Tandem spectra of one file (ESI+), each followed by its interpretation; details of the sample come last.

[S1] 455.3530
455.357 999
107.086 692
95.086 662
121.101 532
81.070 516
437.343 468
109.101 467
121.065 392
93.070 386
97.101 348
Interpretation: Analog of Ergosterol peroxide (CC(C)C(C)C=CC(C)C1CCC2C1(C)CCC1C23C=CC2(CC(O)CCC12C)OO3); mass difference +26.0157, +C2H2. Likely C30H46O3, observed as [M+H]+. Treat the relationship as a lead only. Observed at 405 s.

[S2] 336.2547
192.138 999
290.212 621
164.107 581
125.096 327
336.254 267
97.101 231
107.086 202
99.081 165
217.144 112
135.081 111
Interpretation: Ion C20H34NO3+, likely [M+H]+ of C20H33NO3; structure open. Observed at 407 s.

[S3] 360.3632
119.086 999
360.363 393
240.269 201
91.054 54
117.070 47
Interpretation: Ion formula C25H46N+; adduct and structure open. Class: Benzene and substituted derivatives. Observed at 412 s.

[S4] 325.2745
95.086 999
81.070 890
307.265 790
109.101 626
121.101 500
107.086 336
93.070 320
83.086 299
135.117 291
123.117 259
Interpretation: Level 3: related to FA 20:2, with +O (+15.9949 Da). Formula C20H36O3, [M+H]+. Likely change: an extra oxygen (hydroxylated or oxidized form). The scaffold is a hypothesis. Observed at 415 s.

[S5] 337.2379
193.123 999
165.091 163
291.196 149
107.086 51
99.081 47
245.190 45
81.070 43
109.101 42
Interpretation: Ion formula C20H33O4+; adduct and structure open. Class: Fatty Acyls. Observed at 416 s.

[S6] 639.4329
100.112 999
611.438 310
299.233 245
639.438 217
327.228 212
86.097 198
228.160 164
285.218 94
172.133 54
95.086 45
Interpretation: Ion C33H59N4O8+, likely [M+H]+ of C33H58N4O8; structure open. Observed at 417 s.
Structure candidates for C33H58N4O8 [M+H]+, most likely first: 30% Sporidesmolide-I, CC(C)CC1N=C(O)C(C(C)C)N=C(O)C(C(C)C)OC(=O)C(CC(C)C)N(C)C(=O)C(C(C)C)N=C(O)C(C(C)C)OC1=O | 15% CC(C)CC1NC(=O)C(C(C)C)NC(=O)CC(C)COC(=O)C(CC(C)C)N(C)C(=O)C(C(C)C)NC(=O)C(C(C)C)OC1=O | 55% not listed

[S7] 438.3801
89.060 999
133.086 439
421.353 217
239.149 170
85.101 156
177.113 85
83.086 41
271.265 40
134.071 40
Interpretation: Ion C23H52NO6+, likely [M+NH4]+ of C23H48O6; structure open. Class: Organooxygen compounds. Observed at 418 s.
Structure candidates for C23H48O6 [M+NH4]+, most likely first: 30% 2-[2-[2-[2-(2-tridecoxyethoxy)ethoxy]ethoxy]ethoxy]ethanol, CCCCCCCCCCCCCOCCOCCOCCOCCOCCO | 70% not listed

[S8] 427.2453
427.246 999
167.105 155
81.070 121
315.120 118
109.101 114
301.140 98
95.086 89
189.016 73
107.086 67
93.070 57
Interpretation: Ion C24H36NaO5+, likely [M+Na]+ of C24H36O5; structure open. Observed at 430 s.

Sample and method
Organism listed for the study: Homo sapiens
MS platform: Q Exactive
Preparation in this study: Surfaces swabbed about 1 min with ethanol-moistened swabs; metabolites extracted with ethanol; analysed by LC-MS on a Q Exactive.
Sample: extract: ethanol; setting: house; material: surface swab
Study: Homechem LCMS data
Tags: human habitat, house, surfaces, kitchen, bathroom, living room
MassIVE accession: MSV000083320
